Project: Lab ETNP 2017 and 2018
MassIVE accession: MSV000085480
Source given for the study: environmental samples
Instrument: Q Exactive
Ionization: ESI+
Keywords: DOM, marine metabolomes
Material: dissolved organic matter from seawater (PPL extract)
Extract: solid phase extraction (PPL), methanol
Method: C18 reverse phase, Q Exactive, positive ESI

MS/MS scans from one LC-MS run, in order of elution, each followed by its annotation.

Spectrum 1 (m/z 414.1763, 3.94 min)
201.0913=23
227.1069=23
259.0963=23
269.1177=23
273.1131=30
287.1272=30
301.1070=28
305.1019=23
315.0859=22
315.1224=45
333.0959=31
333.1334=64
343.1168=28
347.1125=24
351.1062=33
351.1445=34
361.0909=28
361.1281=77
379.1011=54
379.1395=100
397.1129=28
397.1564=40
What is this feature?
Ion C19H28NO9+, likely [M+NH4]+ of C19H24O9; structure open.
Fragment ions: 201.0913 = C13H13O2+; 227.1069 = C15H15O2+; 269.1177 = C17H17O3+; 273.1131 = C16H17O4+; 287.1272 = C17H19O4+; 301.1070 = C17H17O5+; 305.1019 = C16H17O6+; 315.0859 = C17H15O6+ (loss of C2H13NO3); 315.1224 = C18H19O5+ (loss of CH9NO4); 333.0959 = C17H17O7+ (loss of C2H11NO2); 333.1334 = C18H21O6+ (loss of CH7NO3); 343.1168 = C19H19O6+ (loss of H9NO3); 347.1125 = C18H19O7+ (loss of CH9NO2); 351.1062 = C17H19O8+ (loss of C2H9NO); 351.1445 = C18H23O7+ (loss of CH5NO2); 361.1281 = C19H21O7+ (loss of 2 H2O + NH3); 379.1395 = C19H23O8+ (loss of H2O + NH3)

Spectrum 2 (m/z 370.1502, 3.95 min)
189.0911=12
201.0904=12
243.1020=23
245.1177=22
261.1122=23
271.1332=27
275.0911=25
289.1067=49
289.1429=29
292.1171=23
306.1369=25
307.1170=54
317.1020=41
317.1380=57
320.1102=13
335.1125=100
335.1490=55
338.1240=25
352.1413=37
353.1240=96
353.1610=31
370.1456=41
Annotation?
The ion is C17H24NO8+.
Fragment ions: 189.0911 = C12H13O2+; 201.0904 = C13H13O2+; 243.1020 = C15H15O3+; 245.1177 = C15H17O3+; 261.1122 = C15H17O4+; 275.0911 = C15H15O5+ (loss of C2H9NO3); 289.1067 = C16H17O5+ (loss of CH7NO3); 292.1171 = C15H18NO5+ (loss of C2H6O3); 307.1170 = C16H19O6+ (loss of CH5NO2); 317.1020 = C17H17O6+ (loss of 2 H2O + NH3); 335.1125 = C17H19O7+ (loss of H2O + NH3); 338.1240 = C16H20NO7+ (loss of CH4O); 353.1240 = C17H21O8+ (loss of NH3); 370.1456 = C17H24NO8+ (precursor)

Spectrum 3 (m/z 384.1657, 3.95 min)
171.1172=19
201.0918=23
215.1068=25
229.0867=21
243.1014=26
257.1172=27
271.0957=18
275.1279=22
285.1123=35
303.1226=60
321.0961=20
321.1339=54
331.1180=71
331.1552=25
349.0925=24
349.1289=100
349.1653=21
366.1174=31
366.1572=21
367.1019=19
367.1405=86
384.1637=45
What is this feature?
The ion is C18H26NO8+.
Fragment ions: 171.1172 = C13H15+; 201.0918 = C13H13O2+; 215.1068 = C14H15O2+; 243.1014 = C15H15O3+; 257.1172 = C16H17O3+; 271.0957 = C16H15O4+; 275.1279 = C16H19O4+; 285.1123 = C17H17O4+ (loss of CH9NO4); 303.1226 = C17H19O5+ (loss of CH7NO3); 321.0961 = C16H17O7+ (loss of C2H9NO); 321.1339 = C17H21O6+ (loss of CH5NO2); 331.1180 = C18H19O6+ (loss of 2 H2O + NH3); 349.1289 = C18H21O7+ (loss of H2O + NH3); 367.1405 = C18H23O8+ (loss of NH3); 384.1637 = C18H26NO8+ (precursor)

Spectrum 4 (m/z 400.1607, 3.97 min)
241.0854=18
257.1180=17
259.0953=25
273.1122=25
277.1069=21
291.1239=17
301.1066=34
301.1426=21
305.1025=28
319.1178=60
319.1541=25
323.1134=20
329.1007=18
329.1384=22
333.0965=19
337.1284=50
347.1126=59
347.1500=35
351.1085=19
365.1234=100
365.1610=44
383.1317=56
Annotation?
Ion C18H26NO9+, likely [M+NH4]+ of C18H22O9; structure open.
Fragment ions: 241.0854 = C15H13O3+; 257.1180 = C16H17O3+; 259.0953 = C15H15O4+; 273.1122 = C16H17O4+; 277.1069 = C15H17O5+; 291.1239 = C16H19O5+; 301.1066 = C17H17O5+ (loss of CH9NO4); 305.1025 = C16H17O6+ (loss of C2H9NO3); 319.1178 = C17H19O6+ (loss of CH7NO3); 323.1134 = C16H19O7+ (loss of C2H7NO2); 329.1007 = C18H17O6+ (loss of H9NO3); 333.0965 = C17H17O7+ (loss of CH9NO2); 337.1284 = C17H21O7+ (loss of CH5NO2); 347.1126 = C18H19O7+ (loss of 2 H2O + NH3); 351.1085 = C17H19O8+ (loss of CH7NO); 365.1234 = C18H21O8+ (loss of H2O + NH3)

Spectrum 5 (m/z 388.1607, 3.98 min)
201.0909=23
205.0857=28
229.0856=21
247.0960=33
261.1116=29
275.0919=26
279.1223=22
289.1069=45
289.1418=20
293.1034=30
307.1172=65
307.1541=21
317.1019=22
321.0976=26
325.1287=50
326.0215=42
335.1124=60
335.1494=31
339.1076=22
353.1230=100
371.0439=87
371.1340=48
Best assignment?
Ion C17H26NO9+, likely [M+NH4]+ of C17H22O9; structure open. Likely class: Prenol lipids.
Fragment ions: 201.0909 = C13H13O2+; 205.0857 = C12H13O3+; 229.0856 = C14H13O3+; 247.0960 = C14H15O4+; 261.1116 = C15H17O4+; 275.0919 = C15H15O5+; 279.1223 = C15H19O5+; 289.1069 = C16H17O5+ (loss of CH9NO4); 293.1034 = C15H17O6+ (loss of C2H9NO3); 307.1172 = C16H19O6+ (loss of CH7NO3); 317.1019 = C17H17O6+ (loss of H9NO3); 321.0976 = C16H17O7+ (loss of CH9NO2); 325.1287 = C16H21O7+ (loss of CH5NO2); 335.1124 = C17H19O7+ (loss of 2 H2O + NH3); 339.1076 = C16H19O8+ (loss of CH7NO); 353.1230 = C17H21O8+ (loss of H2O + NH3); 371.1340 = C17H23O9+ (loss of NH3)

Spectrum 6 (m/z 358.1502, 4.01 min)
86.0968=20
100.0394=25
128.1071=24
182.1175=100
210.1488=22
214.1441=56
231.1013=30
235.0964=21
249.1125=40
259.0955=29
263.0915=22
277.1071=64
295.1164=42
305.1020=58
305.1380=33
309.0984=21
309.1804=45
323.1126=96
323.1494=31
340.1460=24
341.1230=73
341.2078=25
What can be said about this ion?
The ion is C16H24NO8+.
Fragment ions: 182.1175 = C10H16NO2+; 210.1488 = C12H20NO2+; 214.1441 = C11H20NO3+; 231.1013 = C14H15O3+; 235.0964 = C13H15O4+; 249.1125 = C14H17O4+; 259.0955 = C15H15O4+ (loss of CH9NO4); 263.0915 = C14H15O5+ (loss of C2H9NO3); 277.1071 = C15H17O5+ (loss of CH7NO3); 295.1164 = C15H19O6+ (loss of CH5NO2); 305.1020 = C16H17O6+ (loss of 2 H2O + NH3); 309.0984 = C15H17O7+ (loss of CH7NO); 323.1126 = C16H19O7+ (loss of H2O + NH3); 341.1230 = C16H21O8+ (loss of NH3)

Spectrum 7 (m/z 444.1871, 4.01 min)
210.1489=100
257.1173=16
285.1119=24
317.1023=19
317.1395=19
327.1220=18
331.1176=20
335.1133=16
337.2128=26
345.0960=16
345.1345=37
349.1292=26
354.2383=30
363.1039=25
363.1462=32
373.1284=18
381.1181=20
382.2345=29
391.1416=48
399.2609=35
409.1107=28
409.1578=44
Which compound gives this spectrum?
The ion is C20H30NO10+.
Fragment ions: 210.1489 = C12H20NO2+; 285.1119 = C17H17O4+; 317.1023 = C17H17O6+; 317.1395 = C18H21O5+; 327.1220 = C19H19O5+; 331.1176 = C18H19O6+; 335.1133 = C17H19O7+; 345.0960 = C18H17O7+ (loss of C2H13NO3); 345.1345 = C19H21O6+ (loss of CH9NO4); 349.1292 = C18H21O7+ (loss of C2H9NO3); 373.1284 = C20H21O7+ (loss of H9NO3); 381.1181 = C18H21O9+ (loss of C2H9NO)

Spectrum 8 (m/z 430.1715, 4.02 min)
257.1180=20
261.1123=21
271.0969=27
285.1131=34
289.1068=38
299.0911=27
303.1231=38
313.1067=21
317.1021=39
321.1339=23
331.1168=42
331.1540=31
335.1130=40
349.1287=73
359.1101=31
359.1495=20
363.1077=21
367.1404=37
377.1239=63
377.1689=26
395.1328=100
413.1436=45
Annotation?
The ion is C19H28NO10+.
Fragment ions: 257.1180 = C16H17O3+; 261.1123 = C15H17O4+; 271.0969 = C16H15O4+; 285.1131 = C17H17O4+; 289.1068 = C16H17O5+; 299.0911 = C17H15O5+; 303.1231 = C17H19O5+; 313.1067 = C18H17O5+; 317.1021 = C17H17O6+; 321.1339 = C17H21O6+; 331.1168 = C18H19O6+ (loss of CH9NO4); 335.1130 = C17H19O7+ (loss of C2H9NO3); 349.1287 = C18H21O7+ (loss of CH7NO3); 363.1077 = C18H19O8+ (loss of CH9NO2); 367.1404 = C18H23O8+ (loss of CH5NO2); 377.1239 = C19H21O8+ (loss of 2 H2O + NH3); 377.1689 = C16H27NO9+•; 395.1328 = C19H23O9+ (loss of H2O + NH3); 413.1436 = C19H25O10+ (loss of NH3)

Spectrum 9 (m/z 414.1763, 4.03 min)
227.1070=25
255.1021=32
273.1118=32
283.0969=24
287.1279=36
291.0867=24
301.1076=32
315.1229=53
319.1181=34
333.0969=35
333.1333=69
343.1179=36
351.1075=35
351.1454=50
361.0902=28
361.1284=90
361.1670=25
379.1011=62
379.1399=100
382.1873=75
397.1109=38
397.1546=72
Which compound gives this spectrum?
Ion C19H28NO9+, likely [M+NH4]+ of C19H24O9; structure open.
Fragment ions: 227.1070 = C15H15O2+; 255.1021 = C16H15O3+; 273.1118 = C16H17O4+; 283.0969 = C17H15O4+; 287.1279 = C17H19O4+; 301.1076 = C17H17O5+; 315.1229 = C18H19O5+ (loss of CH9NO4); 319.1181 = C17H19O6+ (loss of C2H9NO3); 333.0969 = C17H17O7+ (loss of C2H11NO2); 333.1333 = C18H21O6+ (loss of CH7NO3); 343.1179 = C19H19O6+ (loss of H9NO3); 351.1075 = C17H19O8+ (loss of C2H9NO); 351.1454 = C18H23O7+ (loss of CH5NO2); 361.1284 = C19H21O7+ (loss of 2 H2O + NH3); 379.1399 = C19H23O8+ (loss of H2O + NH3)

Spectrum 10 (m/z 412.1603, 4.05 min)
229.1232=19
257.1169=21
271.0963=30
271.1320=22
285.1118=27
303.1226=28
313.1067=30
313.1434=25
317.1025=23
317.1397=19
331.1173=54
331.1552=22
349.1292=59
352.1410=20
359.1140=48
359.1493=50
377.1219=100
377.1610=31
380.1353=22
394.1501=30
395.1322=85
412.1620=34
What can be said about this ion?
The ion is C19H26NO9+.
Fragment ions: 229.1232 = C15H17O2+; 257.1169 = C16H17O3+; 271.0963 = C16H15O4+; 271.1320 = C17H19O3+; 285.1118 = C17H17O4+; 303.1226 = C17H19O5+; 313.1067 = C18H17O5+ (loss of CH9NO4); 317.1025 = C17H17O6+ (loss of C2H9NO3); 317.1397 = C18H21O5+ (loss of CH5NO4); 331.1173 = C18H19O6+ (loss of CH7NO3); 349.1292 = C18H21O7+ (loss of CH5NO2); 352.1410 = C17H22NO7+ (loss of C2H4O2); 359.1140 = C19H19O7+ (loss of 2 H2O + NH3); 377.1219 = C19H21O8+ (loss of H2O + NH3); 380.1353 = C18H22NO8+ (loss of CH4O); 394.1501 = C19H24NO8+ (loss of H2O); 395.1322 = C19H23O9+ (loss of NH3); 412.1620 = C19H26NO9+ (precursor)

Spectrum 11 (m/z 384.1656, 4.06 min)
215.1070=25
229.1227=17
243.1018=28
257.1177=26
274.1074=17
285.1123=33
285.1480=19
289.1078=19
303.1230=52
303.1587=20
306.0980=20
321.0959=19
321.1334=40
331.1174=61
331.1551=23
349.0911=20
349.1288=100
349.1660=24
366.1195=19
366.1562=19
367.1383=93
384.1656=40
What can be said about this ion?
The ion is C18H26NO8+.
Fragment ions: 215.1070 = C14H15O2+; 229.1227 = C15H17O2+; 243.1018 = C15H15O3+; 257.1177 = C16H17O3+; 274.1074 = C15H16NO4+; 285.1123 = C17H17O4+ (loss of CH9NO4); 289.1078 = C16H17O5+ (loss of C2H9NO3); 303.1230 = C17H19O5+ (loss of CH7NO3); 306.0980 = C15H16NO6+ (loss of C3H10O2); 321.0959 = C16H17O7+ (loss of C2H9NO); 321.1334 = C17H21O6+ (loss of CH5NO2); 331.1174 = C18H19O6+ (loss of 2 H2O + NH3); 349.1288 = C18H21O7+ (loss of H2O + NH3); 366.1562 = C18H24NO7+ (loss of H2O); 367.1383 = C18H23O8+ (loss of NH3); 384.1656 = C18H26NO8+ (precursor)

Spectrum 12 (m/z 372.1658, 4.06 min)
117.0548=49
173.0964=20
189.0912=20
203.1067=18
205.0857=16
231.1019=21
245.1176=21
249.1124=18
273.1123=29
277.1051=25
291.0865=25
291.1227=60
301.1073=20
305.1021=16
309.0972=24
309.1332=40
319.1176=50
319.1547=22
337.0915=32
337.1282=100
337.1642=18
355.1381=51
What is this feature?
Ion C17H26NO8+, likely [M+NH4]+ of C17H22O8; structure open.
Fragment ions: 117.0548 = C5H9O3+; 173.0964 = C12H13O+; 189.0912 = C12H13O2+; 203.1067 = C13H15O2+; 205.0857 = C12H13O3+; 231.1019 = C14H15O3+; 245.1176 = C15H17O3+; 249.1124 = C14H17O4+; 273.1123 = C16H17O4+ (loss of CH9NO4); 291.0865 = C15H15O6+ (loss of C2H11NO2); 291.1227 = C16H19O5+ (loss of CH7NO3); 301.1073 = C17H17O5+ (loss of H9NO3); 305.1021 = C16H17O6+ (loss of CH9NO2); 309.0972 = C15H17O7+ (loss of C2H9NO); 309.1332 = C16H21O6+ (loss of CH5NO2); 319.1176 = C17H19O6+ (loss of 2 H2O + NH3); 337.1282 = C17H21O7+ (loss of H2O + NH3); 355.1381 = C17H23O8+ (loss of NH3)
